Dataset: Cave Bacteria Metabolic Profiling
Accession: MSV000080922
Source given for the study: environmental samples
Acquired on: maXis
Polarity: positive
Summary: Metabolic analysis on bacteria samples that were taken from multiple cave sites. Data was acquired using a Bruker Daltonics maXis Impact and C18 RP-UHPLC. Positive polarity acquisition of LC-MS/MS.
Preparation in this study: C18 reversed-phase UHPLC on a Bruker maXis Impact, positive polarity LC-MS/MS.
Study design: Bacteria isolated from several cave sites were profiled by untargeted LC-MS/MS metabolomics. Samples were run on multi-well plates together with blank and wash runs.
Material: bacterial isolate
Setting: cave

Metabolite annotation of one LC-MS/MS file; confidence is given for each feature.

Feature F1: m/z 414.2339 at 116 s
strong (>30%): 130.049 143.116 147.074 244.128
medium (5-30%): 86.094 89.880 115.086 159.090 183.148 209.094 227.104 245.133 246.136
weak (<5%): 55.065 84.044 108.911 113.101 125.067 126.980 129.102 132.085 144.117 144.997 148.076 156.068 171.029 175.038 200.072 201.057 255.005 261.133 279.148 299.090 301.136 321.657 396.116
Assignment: Ion C18H32N5O6+, likely [M+H]+ of C18H31N5O6; structure open. Likely class: Polypeptides. (p = 0.95).
Ranked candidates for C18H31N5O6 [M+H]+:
CCC(C)C(NC(=O)CN)C(=O)N1CCCC1C(=O)NC(CCC(N)=O)C(=O)O (in silico), p=0.11
CC(C)CC(NC(=O)CN)C(=O)N1CCCC1C(=O)NC(CCC(N)=O)C(=O)O (in silico), p=0.05
none of these, p=0.84
Peak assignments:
115.086 C5H11N2O+
130.049 C5H8NO3+
183.148 C10H19N2O+
209.094 C10H13N2O3+
227.104 C10H15N2O4+

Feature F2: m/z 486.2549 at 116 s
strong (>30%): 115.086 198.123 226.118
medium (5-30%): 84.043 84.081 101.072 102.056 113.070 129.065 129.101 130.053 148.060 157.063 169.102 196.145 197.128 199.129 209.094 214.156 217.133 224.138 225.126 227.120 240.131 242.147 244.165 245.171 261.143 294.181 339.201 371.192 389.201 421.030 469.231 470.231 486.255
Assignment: Ion C21H36N5O8+, likely [M+H]+ of C21H35N5O8; structure open. Likely class: Polypeptides. (p = 0.97).
Peak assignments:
84.043 C4H6NO+
84.081 C5H10N+
101.072 C4H9N2O+
102.056 C4H8NO2+
115.086 C5H11N2O+
129.065 C5H9N2O2+
129.101 C6H13N2O+
148.060 C5H10NO4+
169.102 C13H13+
196.145 C10H18N3O+
197.128 C10H17N2O2+
198.123 C9H16N3O2+
209.094 C10H13N2O3+
214.156 C10H20N3O2+
217.133 C13H17N2O+
225.126 C16H17O+
226.118 C10H16N3O3+
240.131 C6H18N5O5+
242.147 C6H20N5O5+
244.165 C11H22N3O3+
261.143 C11H21N2O5+
294.181 C15H24N3O3+
371.192 C16H27N4O6+
389.201 C16H29N4O7+ (C5H7NO lost)
469.231 C21H33N4O8+ (NH3 lost)
486.255 precursor

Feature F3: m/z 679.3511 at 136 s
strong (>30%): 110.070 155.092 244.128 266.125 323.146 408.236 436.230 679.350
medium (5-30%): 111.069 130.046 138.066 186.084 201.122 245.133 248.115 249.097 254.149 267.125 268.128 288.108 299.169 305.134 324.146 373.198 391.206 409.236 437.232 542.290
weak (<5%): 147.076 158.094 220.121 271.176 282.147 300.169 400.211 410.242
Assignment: Ion C29H47N10O9+, likely [M+H]+ of C29H46N10O9; structure open. Likely class: Polypeptides. (p = 0.97).
Ranked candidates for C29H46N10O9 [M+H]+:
CC(C)CC(NC(=O)CNC(=O)C(CCC(N)=O)NC(=O)C(N)Cc1cnc[nH]1)C(=O)N1CCCC1C(=O)NC(CCC(N)=O)C(=O)O, p=0.46
CCC(C)C(NC(=O)CNC(=O)C(CCC(N)=O)NC(=O)C(N)Cc1cnc[nH]1)C(=O)N1CCCC1C(=O)NC(CCC(N)=O)C(=O)O (in silico), p=0.05
none of these, p=0.49
Peak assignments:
110.070 C5H8N3+
138.066 C6H8N3O+
147.076 C5H11N2O3+
155.092 C6H11N4O+
542.290 C23H40N7O8+
679.350 precursor

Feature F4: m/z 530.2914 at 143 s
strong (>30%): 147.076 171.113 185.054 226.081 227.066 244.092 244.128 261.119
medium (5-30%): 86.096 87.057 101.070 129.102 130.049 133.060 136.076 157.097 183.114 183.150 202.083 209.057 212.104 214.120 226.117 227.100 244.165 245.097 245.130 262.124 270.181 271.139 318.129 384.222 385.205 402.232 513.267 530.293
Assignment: Ion C22H40N7O8+, likely [M+H]+ of C22H39N7O8; structure open. Likely class: Polypeptides. (p = 0.93).
Ranked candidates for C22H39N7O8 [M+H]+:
CCC(C)C(N)C(=O)NCC(=O)NC(C(=O)NC(CC(N)=O)C(=O)NC(CCC(N)=O)C(=O)O)C(C)C, p=0.13
CC(C)CC(N)C(=O)NCC(=O)NC(C(=O)NC(CC(N)=O)C(=O)NC(CCC(N)=O)C(=O)O)C(C)C (in silico), p=0.03
none of these, p=0.84
Peak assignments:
86.096 C5H12N+
87.057 C3H7N2O+
129.102 C6H13N2O+
133.060 C4H9N2O3+
136.076 C8H10NO+
147.076 C5H11N2O3+
157.097 C7H13N2O2+
171.113 C8H15N2O2+
183.114 C9H15N2O2+
183.150 C10H19N2O+
212.104 C9H14N3O3+
214.120 C9H16N3O3+
227.100 C5H15N4O6+
244.165 C11H22N3O3+
261.119 C9H17N4O5+
318.129 C12H20N3O7+
513.267 C22H37N6O8+ (NH3 lost)
530.293 precursor

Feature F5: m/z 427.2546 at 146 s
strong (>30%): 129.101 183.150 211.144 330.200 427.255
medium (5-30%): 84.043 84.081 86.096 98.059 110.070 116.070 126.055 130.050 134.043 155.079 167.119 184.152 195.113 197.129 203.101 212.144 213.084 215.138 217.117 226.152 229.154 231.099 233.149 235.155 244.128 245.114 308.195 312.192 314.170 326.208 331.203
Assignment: Ion C20H35N4O6+, likely [M+H]+ of C20H34N4O6; structure open. (p = 0.92).
Peak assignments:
84.081 C5H10N+
86.096 C5H12N+
98.059 C5H8NO+
110.070 C5H8N3+
116.070 C5H10NO2+
126.055 C6H8NO2+
129.101 C6H13N2O+
130.050 C5H8NO3+
167.119 C9H15N2O+
183.150 C10H19N2O+
195.113 C10H15N2O2+
197.129 C10H17N2O2+
203.101 C8H15N2O4+
211.144 C11H19N2O2+
212.144 C15H18N+
213.084 C4H13N4O6+
215.138 C10H19N2O3+
217.117 C9H17N2O4+
229.154 C11H21N2O3+
231.099 C9H15N2O5+
233.149 C10H21N2O4+
244.128 C10H18N3O4+
245.114 C10H17N2O5+
308.195 C16H26N3O3+
312.192 C15H26N3O4+
314.170 C14H24N3O5+
326.208 C16H28N3O4+
330.200 C15H28N3O5+ (C5H7NO lost)
427.255 precursor

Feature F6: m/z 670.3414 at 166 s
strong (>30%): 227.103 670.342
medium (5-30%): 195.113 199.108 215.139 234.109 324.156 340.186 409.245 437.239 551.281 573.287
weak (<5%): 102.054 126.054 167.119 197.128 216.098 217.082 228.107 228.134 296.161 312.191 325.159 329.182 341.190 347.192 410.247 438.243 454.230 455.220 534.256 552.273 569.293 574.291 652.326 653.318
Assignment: Ion C29H48N7O11+, likely [M+H]+ of C29H47N7O11; structure open. Likely class: Polypeptides. (p = 0.99).
Peak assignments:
102.054 C4H8NO2+
167.119 C9H15N2O+
195.113 C10H15N2O2+
197.128 C10H17N2O2+
199.108 C9H15N2O3+
215.139 C10H19N2O3+
228.134 C10H18N3O3+
551.281 C25H39N6O8+
569.293 C25H41N6O9+
573.287 C24H41N6O10+ (C5H7NO lost)
652.326 C29H46N7O10+ (H2O lost)
653.318 C29H45N6O11+ (NH3 lost)
670.342 precursor

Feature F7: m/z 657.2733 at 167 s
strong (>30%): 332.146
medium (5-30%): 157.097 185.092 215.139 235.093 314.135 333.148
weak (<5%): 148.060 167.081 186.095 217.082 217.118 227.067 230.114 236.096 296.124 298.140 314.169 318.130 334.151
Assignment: Composition C27H41N6O13+; not identified further. Likely class: Peptidomimetics. (p = 0.96).
Peak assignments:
157.097 C7H13N2O2+
167.081 C8H11N2O2+
185.092 C8H13N2O3+
215.139 C10H19N2O3+

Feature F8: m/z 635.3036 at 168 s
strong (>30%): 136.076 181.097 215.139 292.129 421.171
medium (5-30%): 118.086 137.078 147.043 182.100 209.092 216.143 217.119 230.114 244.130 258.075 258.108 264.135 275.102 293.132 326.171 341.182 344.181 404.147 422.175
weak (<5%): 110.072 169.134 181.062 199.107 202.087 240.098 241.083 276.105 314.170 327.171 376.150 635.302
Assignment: Ion C29H43N6O10+, likely [M+H]+ of C29H42N6O10; structure open. Likely class: Carboxylic acids and derivatives. (p = 0.98).
Ranked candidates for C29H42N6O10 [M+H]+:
CC(C)C(NC(=O)C1CCCN1C(=O)C(CCC(=O)O)NC(=O)C(CCC(N)=O)NC(=O)C(N)Cc1ccc(O)cc1)C(=O)O (in silico), p=0.23
none of these, p=0.77
Peak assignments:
118.086 C5H12NO2+
136.076 C8H10NO+
181.097 C9H13N2O2+
202.087 C12H12NO2+
209.092 C10H13N2O3+
215.139 C10H19N2O3+
230.114 C9H16N3O4+
244.130 C10H18N3O4+
258.108 C10H16N3O5+
264.135 C13H18N3O3+
292.129 C14H18N3O4+
404.147 C19H22N3O7+
635.302 precursor

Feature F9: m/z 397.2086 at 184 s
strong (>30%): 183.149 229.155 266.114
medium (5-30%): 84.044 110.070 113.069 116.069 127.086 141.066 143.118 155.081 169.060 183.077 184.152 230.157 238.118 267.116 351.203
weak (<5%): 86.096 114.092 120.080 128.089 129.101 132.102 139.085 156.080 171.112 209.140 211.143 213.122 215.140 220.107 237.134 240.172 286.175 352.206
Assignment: Ion C18H29N4O6+, likely [M+H]+ of C18H28N4O6; structure open. Likely class: Polypeptides. (p = 0.97).
Ranked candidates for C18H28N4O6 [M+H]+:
CCC(C)C(NC(=O)C1CCCN1C(=O)CNC(=O)C1CCC(=O)N1)C(=O)O (in silico), p=0.12
CC(C)CC(NC(=O)C1CCCN1C(=O)CNC(=O)C1CCC(=O)N1)C(=O)O (in silico), p=0.06
none of these, p=0.82
Peak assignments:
84.044 C4H6NO+
110.070 C5H8N3+
113.069 C5H9N2O+
127.086 C6H11N2O+
141.066 C6H9N2O2+
143.118 C7H15N2O+
155.081 C7H11N2O2+
169.060 C7H9N2O3+
183.077 C8H11N2O3+
183.149 C10H19N2O+
229.155 C11H21N2O3+
238.118 C11H16N3O3+
266.114 C12H16N3O4+
286.175 C13H24N3O4+
351.203 C17H27N4O4+ (CH2O2 lost)

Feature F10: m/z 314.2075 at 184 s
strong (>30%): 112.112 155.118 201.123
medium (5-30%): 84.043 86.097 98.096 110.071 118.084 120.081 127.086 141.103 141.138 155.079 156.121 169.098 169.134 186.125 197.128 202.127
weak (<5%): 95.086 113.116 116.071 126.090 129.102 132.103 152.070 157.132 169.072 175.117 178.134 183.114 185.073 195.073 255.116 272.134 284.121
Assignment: Composition C15H28N3O4+; not identified further. Likely class: Carboxylic acids and derivatives. (p = 0.99).
Peak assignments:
84.043 C4H6NO+
86.097 C5H12N+
98.096 C6H12N+
110.071 C5H8N3+
112.112 C7H14N+
120.081 C8H10N+
127.086 C6H11N2O+
129.102 C6H13N2O+
141.103 C7H13N2O+
141.138 C8H17N2+
155.118 C8H15N2O+
169.098 C8H13N2O2+
169.134 C9H17N2O+
197.128 C10H17N2O2+
201.123 C9H17N2O3+

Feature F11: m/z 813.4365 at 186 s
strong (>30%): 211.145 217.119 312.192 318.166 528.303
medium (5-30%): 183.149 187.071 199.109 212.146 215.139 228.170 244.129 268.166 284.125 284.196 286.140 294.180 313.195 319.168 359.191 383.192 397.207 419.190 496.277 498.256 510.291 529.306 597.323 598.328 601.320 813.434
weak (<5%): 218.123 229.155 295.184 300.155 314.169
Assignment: Ion C36H61N8O13+, likely [M+H]+ of C36H60N8O13; structure open. (p = 0.91).
Peak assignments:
183.149 C10H19N2O+
199.109 C9H15N2O3+
211.145 C11H19N2O2+
228.170 C11H22N3O2+
268.166 C13H22N3O3+
813.434 precursor

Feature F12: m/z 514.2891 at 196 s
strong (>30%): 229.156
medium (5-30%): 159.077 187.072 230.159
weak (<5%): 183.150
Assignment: Composition C23H40N5O8+; not identified further. (p = 0.99).
Peak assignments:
159.077 C6H11N2O3+
183.150 C10H19N2O+
187.072 C7H11N2O4+
229.156 C11H21N2O3+
